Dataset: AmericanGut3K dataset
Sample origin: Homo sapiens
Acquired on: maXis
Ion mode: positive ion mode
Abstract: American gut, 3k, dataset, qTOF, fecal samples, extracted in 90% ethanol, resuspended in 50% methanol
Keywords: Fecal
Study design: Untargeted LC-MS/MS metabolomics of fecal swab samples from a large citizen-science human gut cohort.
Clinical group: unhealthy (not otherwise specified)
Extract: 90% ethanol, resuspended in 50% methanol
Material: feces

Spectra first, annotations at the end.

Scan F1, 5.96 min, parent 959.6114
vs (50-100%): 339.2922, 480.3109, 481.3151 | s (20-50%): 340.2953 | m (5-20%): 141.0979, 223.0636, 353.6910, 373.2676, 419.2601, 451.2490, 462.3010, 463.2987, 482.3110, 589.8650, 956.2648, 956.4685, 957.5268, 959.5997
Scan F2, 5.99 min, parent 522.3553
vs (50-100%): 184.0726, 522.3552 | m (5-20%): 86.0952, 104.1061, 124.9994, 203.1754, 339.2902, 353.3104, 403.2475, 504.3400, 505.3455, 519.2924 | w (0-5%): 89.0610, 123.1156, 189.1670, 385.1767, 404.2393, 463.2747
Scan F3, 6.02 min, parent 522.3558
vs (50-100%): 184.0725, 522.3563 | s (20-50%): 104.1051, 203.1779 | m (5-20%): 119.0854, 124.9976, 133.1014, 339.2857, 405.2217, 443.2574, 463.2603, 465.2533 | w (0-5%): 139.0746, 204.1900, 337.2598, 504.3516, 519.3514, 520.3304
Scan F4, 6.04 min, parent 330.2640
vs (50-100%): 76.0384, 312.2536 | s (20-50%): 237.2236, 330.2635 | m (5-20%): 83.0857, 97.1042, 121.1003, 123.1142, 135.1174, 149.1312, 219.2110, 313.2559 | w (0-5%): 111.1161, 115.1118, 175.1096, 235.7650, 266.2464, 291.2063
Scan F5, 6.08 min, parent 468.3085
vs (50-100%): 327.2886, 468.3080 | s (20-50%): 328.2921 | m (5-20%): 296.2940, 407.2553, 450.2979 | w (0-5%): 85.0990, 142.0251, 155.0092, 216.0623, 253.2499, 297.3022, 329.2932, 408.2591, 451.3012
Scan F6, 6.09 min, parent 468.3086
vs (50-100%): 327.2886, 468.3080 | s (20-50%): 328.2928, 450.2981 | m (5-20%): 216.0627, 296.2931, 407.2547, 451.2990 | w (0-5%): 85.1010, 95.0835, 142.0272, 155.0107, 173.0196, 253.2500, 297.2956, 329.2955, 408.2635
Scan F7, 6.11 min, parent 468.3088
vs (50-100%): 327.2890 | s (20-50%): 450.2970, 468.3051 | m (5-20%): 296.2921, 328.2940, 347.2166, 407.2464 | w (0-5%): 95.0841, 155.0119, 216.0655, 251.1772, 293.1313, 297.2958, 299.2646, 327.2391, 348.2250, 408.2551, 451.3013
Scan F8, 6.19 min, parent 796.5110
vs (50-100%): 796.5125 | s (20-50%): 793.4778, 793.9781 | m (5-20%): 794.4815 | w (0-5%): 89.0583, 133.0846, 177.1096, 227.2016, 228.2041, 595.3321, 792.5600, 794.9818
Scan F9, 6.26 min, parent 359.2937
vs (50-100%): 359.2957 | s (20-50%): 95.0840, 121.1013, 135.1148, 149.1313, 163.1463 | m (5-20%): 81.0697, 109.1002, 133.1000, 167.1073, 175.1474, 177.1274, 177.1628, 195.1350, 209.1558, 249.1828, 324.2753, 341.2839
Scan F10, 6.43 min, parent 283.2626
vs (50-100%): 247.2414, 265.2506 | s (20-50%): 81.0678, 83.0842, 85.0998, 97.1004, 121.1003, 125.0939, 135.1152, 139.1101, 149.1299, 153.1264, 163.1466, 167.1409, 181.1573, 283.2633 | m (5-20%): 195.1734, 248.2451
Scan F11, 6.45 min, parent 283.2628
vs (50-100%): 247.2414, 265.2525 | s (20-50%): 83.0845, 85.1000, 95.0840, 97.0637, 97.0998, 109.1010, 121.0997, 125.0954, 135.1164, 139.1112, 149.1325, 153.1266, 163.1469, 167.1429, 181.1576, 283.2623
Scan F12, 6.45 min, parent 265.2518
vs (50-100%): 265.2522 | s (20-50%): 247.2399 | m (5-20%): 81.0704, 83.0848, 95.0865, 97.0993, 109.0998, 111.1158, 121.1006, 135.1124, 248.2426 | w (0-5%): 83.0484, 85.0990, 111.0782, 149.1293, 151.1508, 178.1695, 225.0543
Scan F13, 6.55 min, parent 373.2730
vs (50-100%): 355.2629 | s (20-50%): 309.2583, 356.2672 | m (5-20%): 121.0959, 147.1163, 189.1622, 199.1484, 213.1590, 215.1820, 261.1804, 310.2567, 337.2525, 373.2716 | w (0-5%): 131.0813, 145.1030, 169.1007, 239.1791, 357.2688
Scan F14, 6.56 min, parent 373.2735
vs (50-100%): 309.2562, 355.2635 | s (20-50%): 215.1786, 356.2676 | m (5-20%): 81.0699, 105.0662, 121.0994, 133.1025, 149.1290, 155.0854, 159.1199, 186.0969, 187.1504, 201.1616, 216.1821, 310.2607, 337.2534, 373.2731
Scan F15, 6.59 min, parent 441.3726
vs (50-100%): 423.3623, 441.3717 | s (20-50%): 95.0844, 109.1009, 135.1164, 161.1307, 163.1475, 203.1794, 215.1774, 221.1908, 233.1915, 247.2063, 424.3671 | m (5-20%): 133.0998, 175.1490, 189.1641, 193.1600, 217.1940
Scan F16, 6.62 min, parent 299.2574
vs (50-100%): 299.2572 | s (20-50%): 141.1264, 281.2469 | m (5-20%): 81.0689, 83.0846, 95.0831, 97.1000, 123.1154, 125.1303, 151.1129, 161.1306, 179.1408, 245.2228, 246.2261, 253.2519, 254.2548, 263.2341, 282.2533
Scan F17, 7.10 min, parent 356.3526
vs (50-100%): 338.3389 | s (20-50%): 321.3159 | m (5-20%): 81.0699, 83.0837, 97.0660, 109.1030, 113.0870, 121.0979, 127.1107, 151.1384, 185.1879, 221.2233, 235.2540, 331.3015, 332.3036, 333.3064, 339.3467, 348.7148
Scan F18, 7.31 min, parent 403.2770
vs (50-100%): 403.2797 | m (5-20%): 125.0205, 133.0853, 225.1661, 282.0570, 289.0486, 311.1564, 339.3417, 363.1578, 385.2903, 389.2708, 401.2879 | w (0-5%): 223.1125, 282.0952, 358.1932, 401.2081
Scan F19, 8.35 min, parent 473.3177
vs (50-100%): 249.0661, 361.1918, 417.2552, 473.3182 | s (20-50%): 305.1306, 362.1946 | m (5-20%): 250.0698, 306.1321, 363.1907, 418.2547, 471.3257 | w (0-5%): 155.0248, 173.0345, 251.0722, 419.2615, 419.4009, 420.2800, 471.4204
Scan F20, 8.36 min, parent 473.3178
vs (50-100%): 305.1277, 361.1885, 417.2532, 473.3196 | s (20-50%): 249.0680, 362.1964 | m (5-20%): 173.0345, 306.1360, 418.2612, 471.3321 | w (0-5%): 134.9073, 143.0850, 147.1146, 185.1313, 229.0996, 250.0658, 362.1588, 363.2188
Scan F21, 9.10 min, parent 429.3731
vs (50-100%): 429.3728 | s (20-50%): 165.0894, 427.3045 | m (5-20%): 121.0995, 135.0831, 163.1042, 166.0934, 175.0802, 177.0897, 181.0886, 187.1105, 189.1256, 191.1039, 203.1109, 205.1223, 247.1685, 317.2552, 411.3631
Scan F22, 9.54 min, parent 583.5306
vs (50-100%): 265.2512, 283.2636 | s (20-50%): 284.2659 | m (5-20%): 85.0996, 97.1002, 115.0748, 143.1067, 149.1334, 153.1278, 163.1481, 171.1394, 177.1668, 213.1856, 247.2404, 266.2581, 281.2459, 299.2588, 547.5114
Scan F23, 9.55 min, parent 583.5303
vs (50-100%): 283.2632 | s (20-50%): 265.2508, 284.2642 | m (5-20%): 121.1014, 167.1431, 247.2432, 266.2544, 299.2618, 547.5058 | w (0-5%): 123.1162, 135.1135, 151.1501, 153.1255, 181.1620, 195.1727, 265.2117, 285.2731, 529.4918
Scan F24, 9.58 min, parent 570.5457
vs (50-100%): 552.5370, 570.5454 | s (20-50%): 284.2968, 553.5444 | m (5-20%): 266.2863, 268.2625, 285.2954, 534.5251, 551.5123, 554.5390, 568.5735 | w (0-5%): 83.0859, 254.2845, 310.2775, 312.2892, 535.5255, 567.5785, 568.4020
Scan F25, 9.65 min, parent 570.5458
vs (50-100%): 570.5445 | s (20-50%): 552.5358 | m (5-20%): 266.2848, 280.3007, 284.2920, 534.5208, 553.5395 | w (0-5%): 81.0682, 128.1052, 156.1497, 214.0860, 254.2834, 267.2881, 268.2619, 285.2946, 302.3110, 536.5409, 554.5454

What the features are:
F1 (959.6114): The ion is C46H93N2O14P2+. Likely class: Glycerophospholipids.
Peak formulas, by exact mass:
- 373.2676 C19H37N2O5+
- 959.5997 C46H93N2O14P2+ (precursor)
F2 (522.3553): The ion is C26H53NO7P+. Likely class: Glycerophospholipids.
Peak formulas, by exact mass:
- 86.0952 C5H12N+
- 104.1061 C5H14NO+
- 123.1156 C9H15+
- 124.9994 C2H6O4P+
- 184.0726 C5H15NO4P+
- 504.3400 C26H51NO6P+
- 522.3552 C26H53NO7P+ (precursor)
F3 (522.3558): Lipid: LPC 18:1 (C26H52NO7P, [M+H]+).
Peak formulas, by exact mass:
- 104.1051 C5H14NO+
- 119.0854 C9H11+
- 133.1014 C10H13+
- 139.0746 C8H11O2+
- 184.0725 C5H15NO4P+
- 203.1779 C15H23+
- 339.2857 C21H39O3+
- 522.3563 C26H53NO7P+ (precursor)
F4 (330.2640): Level 3: C18H35NO4 | [M+H]+ | 3-hydroxyhexadecanoyl glycine or isomer | CCCCCCCCCCCCCC(O)CC(=O)NCC(=O)O Chain, branch and double-bond positions are not determined. (Carboxylic acids and derivatives).
Peak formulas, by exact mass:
- 76.0384 C2H6NO2+
- 83.0857 C6H11+
- 111.1161 C8H15+
- 121.1003 C9H13+
- 135.1174 C10H15+
- 149.1312 C11H17+
- 219.2110 C16H27+
- 266.2464 C17H32NO+
- 312.2536 C18H34NO3+
- 330.2635 C18H36NO4+ (precursor)
F5 (468.3085): Fragments are those of a lysophosphatidylethanolamine. Mass fits LPE 17:0, C22H46NO7P, as [M+H]+.
Peak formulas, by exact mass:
- 296.2940 C19H38NO+
- 327.2886 C20H39O3+
- 407.2553 C20H40O6P+
- 450.2979 C22H45NO6P+
- 468.3080 C22H47NO7P+ (precursor)
F6 (468.3086): Fragments are those of a lysophosphatidylethanolamine. Mass fits LPE 17:0, C22H46NO7P, as [M+H]+. Branching and the place of the chain on the backbone are not determined.
Peak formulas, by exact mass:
- 296.2931 C19H38NO+
- 327.2886 C20H39O3+
- 407.2547 C20H40O6P+
- 450.2981 C22H45NO6P+
- 468.3080 C22H47NO7P+ (precursor)
F7 (468.3088): Level 3: LPE 17:0 | C22H46NO7P | [M+H]+.
Peak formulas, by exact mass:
- 95.0841 C7H11+
- 296.2921 C19H38NO+
- 327.2890 C20H39O3+
- 450.2970 C22H45NO6P+
- 468.3051 C22H47NO7P+ (precursor)
F8 (796.5110): Unassigned.
F9 (359.2937): The ion is C24H39O2+. Likely class: Steroids and steroid derivatives. Possibly formed in the source.
Peak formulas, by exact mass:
- 81.0697 C6H9+
- 95.0840 C7H11+
- 109.1002 C8H13+
- 121.1013 C9H13+
- 133.1000 C10H13+
- 135.1148 C10H15+
- 149.1313 C11H17+
- 163.1463 C12H19+
- 175.1474 C13H19+
- 177.1274 C12H17O+
- 177.1628 C13H21+
- 249.1828 C16H25O2+
- 341.2839 C24H37O+
- 359.2957 C24H39O2+ (precursor)
F10 (283.2626): The ion is C18H35O2+.
Peak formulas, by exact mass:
- 83.0842 C6H11+
- 85.0998 C6H13+
- 97.1004 C7H13+
- 121.1003 C9H13+
- 135.1152 C10H15+
- 139.1101 C9H15O+
- 153.1264 C10H17O+
- 167.1409 C11H19O+
- 181.1573 C12H21O+
- 195.1734 C13H23O+
- 247.2414 C18H31+
- 265.2506 C18H33O+
- 283.2633 C18H35O2+ (precursor)
F11 (283.2628): The ion is C18H35O2+. Likely class: Fatty Acyls.
Peak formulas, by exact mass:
- 83.0845 C6H11+
- 85.1000 C6H13+
- 95.0840 C7H11+
- 97.0637 C6H9O+
- 97.0998 C7H13+
- 109.1010 C8H13+
- 121.0997 C9H13+
- 125.0954 C8H13O+
- 135.1164 C10H15+
- 139.1112 C9H15O+
- 149.1325 C11H17+
- 153.1266 C10H17O+
- 167.1429 C11H19O+
- 181.1576 C12H21O+
- 247.2414 C18H31+
- 265.2525 C18H33O+
- 283.2623 C18H35O2+ (precursor)
F12 (265.2518): The ion is C18H33O+. Likely class: Fatty Acyls.
Peak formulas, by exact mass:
- 81.0704 C6H9+
- 83.0484 C5H7O+
- 83.0848 C6H11+
- 97.0993 C7H13+
- 109.0998 C8H13+
- 111.1158 C8H15+
- 121.1006 C9H13+
- 247.2399 C18H31+
- 265.2522 C18H33O+ (precursor)
F13 (373.2730): The ion is C24H37O3+. Likely class: Steroids and steroid derivatives.
Peak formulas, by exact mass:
- 147.1163 C11H15+
- 169.1007 C13H13+
- 189.1622 C14H21+
- 199.1484 C15H19+
- 239.1791 C18H23+
- 309.2583 C23H33+
- 337.2525 C24H33O+
- 355.2629 C24H35O2+
- 373.2716 C24H37O3+ (precursor)
F14 (373.2735): The ion is C24H37O3+. Likely class: Steroids and steroid derivatives.
Peak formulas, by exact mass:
- 81.0699 C6H9+
- 121.0994 C9H13+
- 155.0854 C12H11+
- 201.1616 C15H21+
- 215.1786 C16H23+
- 309.2562 C23H33+
- 337.2534 C24H33O+
- 355.2635 C24H35O2+
- 373.2731 C24H37O3+ (precursor)
F15 (441.3726): The ion is C30H49O2+. Likely class: Prenol lipids.
Peak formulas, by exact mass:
- 95.0844 C7H11+
- 109.1009 C8H13+
- 133.0998 C10H13+
- 135.1164 C10H15+
- 161.1307 C12H17+
- 163.1475 C12H19+
- 189.1641 C14H21+
- 203.1794 C15H23+
- 215.1774 C16H23+
- 217.1940 C16H25+
- 247.2063 C17H27O+
- 423.3623 C30H47O+
- 441.3717 C30H49O2+ (precursor)
F16 (299.2574): The ion is C18H35O3+.
Peak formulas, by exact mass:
- 81.0689 C6H9+
- 83.0846 C6H11+
- 97.1000 C7H13+
- 123.1154 C9H15+
- 141.1264 C9H17O+
- 161.1306 C12H17+
- 253.2519 C17H33O+
- 263.2341 C18H31O+
- 281.2469 C18H33O2+
- 299.2572 C18H35O3+ (precursor)
F17 (356.3526): The ion is C22H46NO2+.
Peak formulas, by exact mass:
- 81.0699 C6H9+
- 127.1107 C8H15O+
- 185.1879 C12H25O+
- 321.3159 C22H41O+
- 338.3389 C22H44NO+
F18 (403.2770): No annotation.
F19 (473.3177): Ion C29H46O3P+, likely [M+H]+ of C29H45O3P; structure open. Likely class: Benzene and substituted derivatives.
Ranked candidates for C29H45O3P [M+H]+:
- CC(C)(C)c1ccc(OP(C)(=O)Oc2ccc(C(C)(C)C)cc2C(C)(C)C)c(C(C)(C)C)c1 0.25
- bis(2,4-ditert-butylphenyl) methyl phosphite, COP(Oc1ccc(C(C)(C)C)cc1C(C)(C)C)Oc1ccc(C(C)(C)C)cc1C(C)(C)C 0.14
- Cc1cc(C(C)(C)C)c(OP(O)Oc2ccc(C(C)(C)C)cc2C(C)(C)C)c(C(C)(C)C)c1 0.11
- not listed 0.50
Peak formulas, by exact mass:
- 249.0661 C13H14O3P+
- 305.1306 C17H22O3P+
- 361.1918 C21H30O3P+
- 417.2552 C25H38O3P+
- 473.3182 C29H46O3P+ (precursor)
F20 (473.3178): Ion C29H46O3P+, likely [M+H]+ of C29H45O3P; structure open. Likely class: Benzene and substituted derivatives.
Ranked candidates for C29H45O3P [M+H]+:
- CC(C)(C)c1ccc(OP(C)(=O)Oc2ccc(C(C)(C)C)cc2C(C)(C)C)c(C(C)(C)C)c1 0.25
- bis(2,4-ditert-butylphenyl) methyl phosphite, COP(Oc1ccc(C(C)(C)C)cc1C(C)(C)C)Oc1ccc(C(C)(C)C)cc1C(C)(C)C 0.14
- Cc1cc(C(C)(C)C)c(OP(O)Oc2ccc(C(C)(C)C)cc2C(C)(C)C)c(C(C)(C)C)c1 0.11
- not listed 0.50
Peak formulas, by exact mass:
- 173.0345 C7H10O3P+
- 305.1277 C17H22O3P+
- 361.1885 C21H30O3P+
- 417.2532 C25H38O3P+
- 473.3196 C29H46O3P+ (precursor)
F21 (429.3731): The ion is C29H49O2+.
Peak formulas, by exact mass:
- 121.0995 C9H13+
- 165.0894 C10H13O2+
- 177.0897 C11H13O2+
- 187.1105 C13H15O+
- 189.1256 C13H17O+
- 205.1223 C13H17O2+
- 247.1685 C16H23O2+
- 411.3631 C29H47O+
- 429.3728 C29H49O2+ (precursor)
F22 (583.5306): Ion C36H71O5+, likely [M+H]+ of C36H70O5; structure open. Likely class: Fatty Acyls.
Ranked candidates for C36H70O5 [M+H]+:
- 12-(12-hydroxyoctadecanoyloxy)octadecanoic acid, CCCCCCC(O)CCCCCCCCCCC(=O)OC(CCCCCC)CCCCCCCCCCC(=O)O 0.13
- 12-(7-hydroxyoctadecanoyloxy)octadecanoic acid, CCCCCCCCCCCC(O)CCCCCC(=O)OC(CCCCCC)CCCCCCCCCCC(=O)O 0.06
- not listed 0.81
Peak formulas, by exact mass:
- 85.0996 C6H13+
- 97.1002 C7H13+
- 115.0748 C6H11O2+
- 143.1067 C8H15O2+
- 153.1278 C10H17O+
- 163.1481 C12H19+
- 213.1856 C13H25O2+
- 247.2404 C18H31+
- 265.2512 C18H33O+
- 281.2459 C18H33O2+
- 283.2636 C18H35O2+
- 299.2588 C18H35O3+
F23 (583.5303): Ion C36H71O5+, likely [M+H]+ of C36H70O5; structure open. Likely class: Fatty Acyls.
Ranked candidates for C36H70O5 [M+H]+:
- 12-(12-hydroxyoctadecanoyloxy)octadecanoic acid, CCCCCCC(O)CCCCCCCCCCC(=O)OC(CCCCCC)CCCCCCCCCCC(=O)O 0.13
- 12-(7-hydroxyoctadecanoyloxy)octadecanoic acid, CCCCCCCCCCCC(O)CCCCCC(=O)OC(CCCCCC)CCCCCCCCCCC(=O)O 0.06
- not listed 0.81
Peak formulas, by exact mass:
- 121.1014 C9H13+
- 167.1431 C11H19O+
- 195.1727 C13H23O+
- 265.2508 C18H33O+
- 283.2632 C18H35O2+
- 529.4918 C36H65O2+
- 547.5058 C36H67O3+
F24 (570.5457): Lipid Cer 35:0;O3 (C35H71NO4, [M+H]+); chains and positions are not fixed.
Peak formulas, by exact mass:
- 83.0859 C6H11+
- 254.2845 C17H36N+
- 268.2625 C17H34NO+
- 312.2892 C19H38NO2+
- 534.5251 C35H68NO2+
- 552.5370 C35H70NO3+
- 570.5454 C35H72NO4+ (precursor)
F25 (570.5458): Lipid Cer 35:0;O3 (C35H71NO4, [M+H]+); chains and positions are not fixed.
Peak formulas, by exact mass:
- 81.0682 C6H9+
- 128.1052 C7H14NO+
- 254.2834 C17H36N+
- 266.2848 C18H36N+
- 268.2619 C17H34NO+
- 280.3007 C19H38N+
- 284.2920 C18H38NO+
- 534.5208 C35H68NO2+
- 552.5358 C35H70NO3+
- 570.5445 C35H72NO4+ (precursor)
